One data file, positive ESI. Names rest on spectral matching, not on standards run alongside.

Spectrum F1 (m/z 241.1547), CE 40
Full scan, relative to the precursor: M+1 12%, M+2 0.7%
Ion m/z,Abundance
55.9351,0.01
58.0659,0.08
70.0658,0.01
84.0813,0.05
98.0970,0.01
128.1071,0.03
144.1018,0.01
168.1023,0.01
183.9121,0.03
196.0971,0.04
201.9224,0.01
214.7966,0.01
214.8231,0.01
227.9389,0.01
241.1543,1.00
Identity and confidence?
Composition C12H21N2O3+; not identified further. Class: Carboxylic acids and derivatives. Confidence 1.00. RT 3.0 min.
Peaks:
  58.0659: C3H8N+
  70.0658: C4H8N+
  84.0813: C5H10N+
  98.0970: C6H12N+
  128.1071: C7H14NO+
  144.1018: C7H14NO2+
  168.1023: C9H14NO2+
  196.0971: C10H14NO3+
  241.1543: C12H21N2O3+ precursor
Ranked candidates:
  N,N-dimethyl-prolyl-proline, C[N+]1(C)CCCC1C(=O)N1CCCC1C(=O)O as [M]+, p=30%
  CN(C)CCC=CC(=O)N1CCCC1C(=O)O as [M+H]+ (in silico), p=3%
  other, p=67%

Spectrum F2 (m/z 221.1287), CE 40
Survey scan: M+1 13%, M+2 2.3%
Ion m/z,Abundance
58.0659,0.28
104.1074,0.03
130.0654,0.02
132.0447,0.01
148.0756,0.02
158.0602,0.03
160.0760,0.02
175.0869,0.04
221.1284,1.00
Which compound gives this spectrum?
Ion C12H17N2O2+, likely [M+H]+ of C12H16N2O2; structure open. Confidence 0.79. RT 3.0 min.
Peaks:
  58.0659: C3H8N+
  130.0654: C9H8N+
  132.0447: C8H6NO+
  148.0756: C9H10NO+
  158.0602: C10H8NO+
  160.0760: C10H10NO+
  175.0869: C10H11N2O+
  221.1284: C12H17N2O2+ precursor
Ranked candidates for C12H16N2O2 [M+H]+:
  O=c1cccc2n1CC1CC2CN(CO)C1, p=46%
  C[N+]1([O-])CC2CC(C1)c1cccc(=O)n1C2, p=3%
  other, p=51%

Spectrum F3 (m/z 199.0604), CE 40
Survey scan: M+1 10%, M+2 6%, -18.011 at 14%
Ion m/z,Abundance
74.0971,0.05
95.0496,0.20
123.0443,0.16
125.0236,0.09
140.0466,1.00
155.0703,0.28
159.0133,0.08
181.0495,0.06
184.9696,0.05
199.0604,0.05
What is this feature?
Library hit: Syringic acid; C9H10O5; [M+H]+; COc1cc(C(=O)O)cc(OC)c1O. RT 3.0 min.
Peaks:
  95.0496: C6H7O+
  123.0443: C7H7O2+
  125.0236: C6H5O3+
  140.0466: C7H8O3+•
  155.0703: C8H11O3+
  181.0495: C9H9O4+
  199.0604: C9H11O5+ precursor

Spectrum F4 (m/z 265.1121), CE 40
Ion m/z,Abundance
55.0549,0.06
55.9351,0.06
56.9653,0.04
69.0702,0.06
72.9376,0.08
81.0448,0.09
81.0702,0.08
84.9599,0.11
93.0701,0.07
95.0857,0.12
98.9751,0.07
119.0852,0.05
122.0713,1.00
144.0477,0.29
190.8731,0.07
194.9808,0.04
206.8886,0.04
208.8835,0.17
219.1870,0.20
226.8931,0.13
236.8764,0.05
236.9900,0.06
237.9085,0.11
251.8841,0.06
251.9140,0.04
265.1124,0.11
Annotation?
Composition C12H17N4OS+; not identified further. Class: Diazines. Confidence 0.96. RT 3.0 min.
Peaks:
  55.0549: C4H7+
  69.0702: C5H9+
  81.0448: C4H5N2+
  81.0702: C6H9+
  93.0701: C7H9+
  95.0857: C7H11+
  119.0852: C9H11+
  122.0713: C6H8N3+
  144.0477: C6H10NOS+
  265.1124: C12H17N4OS+ precursor

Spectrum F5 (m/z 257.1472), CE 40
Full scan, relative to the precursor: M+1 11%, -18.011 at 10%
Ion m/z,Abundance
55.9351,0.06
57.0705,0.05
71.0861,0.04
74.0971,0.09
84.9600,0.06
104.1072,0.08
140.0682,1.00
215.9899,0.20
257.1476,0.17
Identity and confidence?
Composition C10H22N2NaO4+; not identified further. Confidence 0.97. RT 3.1 min.
Peaks:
  57.0705: C4H9+
  71.0861: C5H11+
  74.0971: C4H12N+
  104.1072: C5H14NO+
  140.0682: C5H11NNaO2+
  257.1476: C10H22N2NaO4+ precursor

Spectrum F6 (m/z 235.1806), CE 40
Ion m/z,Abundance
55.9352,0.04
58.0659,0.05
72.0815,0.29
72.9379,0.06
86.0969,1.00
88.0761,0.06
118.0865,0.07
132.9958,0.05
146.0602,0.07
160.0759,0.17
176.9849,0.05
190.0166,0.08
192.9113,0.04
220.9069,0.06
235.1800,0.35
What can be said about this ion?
Ion C14H23N2O+, likely [M+H]+ of C14H22N2O; structure open. Class: Carboxylic acids and derivatives. Confidence 0.97. RT 3.1 min.
Peaks:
  58.0659: C3H8N+
  72.0815: C4H10N+
  86.0969: C5H12N+
  88.0761: C4H10NO+
  235.1800: C14H23N2O+ precursor

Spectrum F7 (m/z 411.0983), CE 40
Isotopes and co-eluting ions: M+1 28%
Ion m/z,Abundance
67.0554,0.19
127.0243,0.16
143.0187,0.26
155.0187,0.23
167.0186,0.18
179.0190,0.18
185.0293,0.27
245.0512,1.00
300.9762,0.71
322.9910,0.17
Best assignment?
No annotation. RT 3.1 min.

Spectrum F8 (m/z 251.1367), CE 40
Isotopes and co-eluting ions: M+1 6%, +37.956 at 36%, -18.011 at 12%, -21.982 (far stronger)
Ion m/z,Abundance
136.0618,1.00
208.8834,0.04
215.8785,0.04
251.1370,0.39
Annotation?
Composition C11H20N2NaO3+; not identified further. Another ion of the same compound would help confirm this. Confidence 0.97. RT 3.1 min.

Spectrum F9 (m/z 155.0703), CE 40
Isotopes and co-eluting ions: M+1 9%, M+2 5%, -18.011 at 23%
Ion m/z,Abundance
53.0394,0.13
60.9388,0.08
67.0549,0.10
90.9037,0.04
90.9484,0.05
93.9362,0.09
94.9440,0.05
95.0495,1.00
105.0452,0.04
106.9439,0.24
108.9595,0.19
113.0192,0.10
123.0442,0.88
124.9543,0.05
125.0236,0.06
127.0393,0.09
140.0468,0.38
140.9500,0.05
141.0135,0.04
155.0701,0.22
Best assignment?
Ion C8H11O3+, likely [M+H]+ of C8H10O3; structure open. Confidence 0.99. RT 3.1 min.
Peaks:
  53.0394: C4H5+
  67.0549: C5H7+
  95.0495: C6H7O+
  123.0442: C7H7O2+
  125.0236: C6H5O3+
  127.0393: C6H7O3+
  140.0468: C7H8O3+•
  155.0701: C8H11O3+ precursor
Ranked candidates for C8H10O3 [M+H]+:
  Syringol, COc1cccc(OC)c1O, p=12%
  other, p=88%

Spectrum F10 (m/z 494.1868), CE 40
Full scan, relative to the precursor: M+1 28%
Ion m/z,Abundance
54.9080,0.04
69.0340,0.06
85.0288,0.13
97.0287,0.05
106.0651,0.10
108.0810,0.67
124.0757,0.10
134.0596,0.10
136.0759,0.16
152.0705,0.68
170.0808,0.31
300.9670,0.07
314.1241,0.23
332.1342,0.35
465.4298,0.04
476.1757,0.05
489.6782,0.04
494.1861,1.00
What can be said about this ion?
Composition C20H32NO13+; not identified further. Class: Pyridines and derivatives. Confidence 1.00. RT 3.1 min.
Peaks:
  69.0340: C4H5O+
  85.0288: C4H5O2+
  97.0287: C5H5O2+
  106.0651: C7H8N+
  108.0810: C7H10N+
  124.0757: C7H10NO+
  134.0596: C8H8NO+
  136.0759: C8H10NO+
  152.0705: C8H10NO2+
  170.0808: C8H12NO3+
  314.1241: C14H20NO7+
  332.1342: C14H22NO8+
  476.1757: C20H30NO12+
  494.1861: C20H32NO13+ precursor

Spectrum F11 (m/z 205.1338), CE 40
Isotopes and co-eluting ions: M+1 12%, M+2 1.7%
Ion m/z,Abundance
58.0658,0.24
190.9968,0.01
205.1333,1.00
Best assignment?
Ion C12H17N2O+, likely [M+H]+ of C12H16N2O; structure open. Confidence 0.93. RT 3.1 min.
Peaks:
  58.0658: C3H8N+
  205.1333: C12H17N2O+ precursor
Ranked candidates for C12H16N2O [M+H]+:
  N-Methylcytisine, CN1CC2CC(C1)c1cccc(=O)n1C2, p=49%
  other, p=51%

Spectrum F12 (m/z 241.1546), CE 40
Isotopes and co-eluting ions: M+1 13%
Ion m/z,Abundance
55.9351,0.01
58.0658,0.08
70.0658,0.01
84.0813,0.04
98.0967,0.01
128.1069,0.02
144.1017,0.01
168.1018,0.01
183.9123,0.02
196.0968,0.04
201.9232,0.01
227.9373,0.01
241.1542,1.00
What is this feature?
Composition C12H21N2O3+; not identified further. Class: Carboxylic acids and derivatives. Confidence 1.00. RT 3.1 min.
Peaks:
  58.0658: C3H8N+
  70.0658: C4H8N+
  84.0813: C5H10N+
  98.0967: C6H12N+
  128.1069: C7H14NO+
  144.1017: C7H14NO2+
  168.1018: C9H14NO2+
  196.0968: C10H14NO3+
  241.1542: C12H21N2O3+ precursor
Ranked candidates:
  N,N-dimethyl-prolyl-proline, C[N+]1(C)CCCC1C(=O)N1CCCC1C(=O)O as [M]+, p=30%
  CN(C)CCC=CC(=O)N1CCCC1C(=O)O as [M+H]+ (in silico), p=3%
  other, p=67%

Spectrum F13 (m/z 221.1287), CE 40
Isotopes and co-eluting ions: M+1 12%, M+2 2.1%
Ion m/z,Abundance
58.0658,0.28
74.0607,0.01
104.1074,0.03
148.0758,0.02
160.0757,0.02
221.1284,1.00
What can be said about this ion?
Ion C12H17N2O2+, likely [M+H]+ of C12H16N2O2; structure open. Confidence 0.81. RT 3.2 min.
Peaks:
  58.0658: C3H8N+
  74.0607: C3H8NO+
  148.0758: C9H10NO+
  160.0757: C10H10NO+
  221.1284: C12H17N2O2+ precursor
Ranked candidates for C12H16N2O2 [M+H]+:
  O=c1cccc2n1CC1CC2CN(CO)C1, p=46%
  C[N+]1([O-])CC2CC(C1)c1cccc(=O)n1C2, p=3%
  other, p=51%

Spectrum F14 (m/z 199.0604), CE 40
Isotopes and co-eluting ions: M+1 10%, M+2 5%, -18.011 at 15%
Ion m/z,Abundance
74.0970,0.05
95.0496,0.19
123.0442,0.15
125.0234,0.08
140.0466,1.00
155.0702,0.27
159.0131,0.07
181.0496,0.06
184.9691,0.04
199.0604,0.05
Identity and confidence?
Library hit: Syringic acid; C9H10O5; [M+H]+; COc1cc(C(=O)O)cc(OC)c1O. RT 3.2 min.
Peaks:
  95.0496: C6H7O+
  123.0442: C7H7O2+
  125.0234: C6H5O3+
  140.0466: C7H8O3+•
  155.0702: C8H11O3+
  181.0496: C9H9O4+
  199.0604: C9H11O5+ precursor

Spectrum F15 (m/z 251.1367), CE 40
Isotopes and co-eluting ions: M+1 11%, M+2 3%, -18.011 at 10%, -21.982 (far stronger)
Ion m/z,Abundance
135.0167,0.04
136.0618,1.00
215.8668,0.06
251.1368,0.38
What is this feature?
Composition C11H20N2NaO3+; not identified further. Another ion of the same compound would help confirm this. Confidence 0.97. RT 3.3 min.
Peaks:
  135.0167: C4H4N2NaO2+
  251.1368: C11H20N2NaO3+ precursor

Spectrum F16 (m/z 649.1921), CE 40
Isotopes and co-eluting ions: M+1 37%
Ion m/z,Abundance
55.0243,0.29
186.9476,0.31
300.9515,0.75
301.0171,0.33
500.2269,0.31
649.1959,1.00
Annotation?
No confident match or formula. RT 3.3 min.

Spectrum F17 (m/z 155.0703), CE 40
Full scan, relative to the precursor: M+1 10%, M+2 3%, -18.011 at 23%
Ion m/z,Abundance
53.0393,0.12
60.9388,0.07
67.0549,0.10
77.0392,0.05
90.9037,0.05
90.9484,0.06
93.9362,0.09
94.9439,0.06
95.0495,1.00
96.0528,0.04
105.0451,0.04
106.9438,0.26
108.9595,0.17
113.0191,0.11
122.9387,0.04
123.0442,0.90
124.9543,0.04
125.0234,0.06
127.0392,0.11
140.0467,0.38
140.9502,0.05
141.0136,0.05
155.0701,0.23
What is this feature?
Ion C8H11O3+, likely [M+H]+ of C8H10O3; structure open. Confidence 0.99. RT 3.3 min.
Peaks:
  53.0393: C4H5+
  67.0549: C5H7+
  77.0392: C6H5+
  95.0495: C6H7O+
  123.0442: C7H7O2+
  125.0234: C6H5O3+
  127.0392: C6H7O3+
  140.0467: C7H8O3+•
  155.0701: C8H11O3+ precursor
Ranked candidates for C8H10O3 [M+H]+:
  Syringol, COc1cccc(OC)c1O, p=12%
  other, p=88%

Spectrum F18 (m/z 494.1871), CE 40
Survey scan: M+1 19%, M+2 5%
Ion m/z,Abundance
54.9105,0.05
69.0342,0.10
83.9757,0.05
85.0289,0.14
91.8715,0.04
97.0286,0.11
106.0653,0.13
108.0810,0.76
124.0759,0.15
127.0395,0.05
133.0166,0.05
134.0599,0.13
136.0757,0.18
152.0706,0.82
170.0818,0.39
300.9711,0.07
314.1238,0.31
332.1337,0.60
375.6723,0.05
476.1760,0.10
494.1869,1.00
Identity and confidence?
Composition C20H32NO13+; not identified further. Confidence 1.00. RT 3.3 min.
Peaks:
  69.0342: C4H5O+
  85.0289: C4H5O2+
  97.0286: C5H5O2+
  106.0653: C7H8N+
  108.0810: C7H10N+
  124.0759: C7H10NO+
  127.0395: C6H7O3+
  134.0599: C8H8NO+
  136.0757: C8H10NO+
  152.0706: C8H10NO2+
  170.0818: C8H12NO3+
  314.1238: C14H20NO7+
  332.1337: C14H22NO8+
  476.1760: C20H30NO12+
  494.1869: C20H32NO13+ precursor

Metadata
Organism or sample type: Triticum aestivum
Acquired on: Thermo Q Exactive HF-X Orbitrap
Run details: strain: Zhengmai 7698; extract: 80% methanol; material: grain; method: positive polarity, C18; cultivar: ZM7698; chromatography: Reversed phase; Thermo Hypersil GOLD C18 (100 x 2.1mm, 1.9um)
Study: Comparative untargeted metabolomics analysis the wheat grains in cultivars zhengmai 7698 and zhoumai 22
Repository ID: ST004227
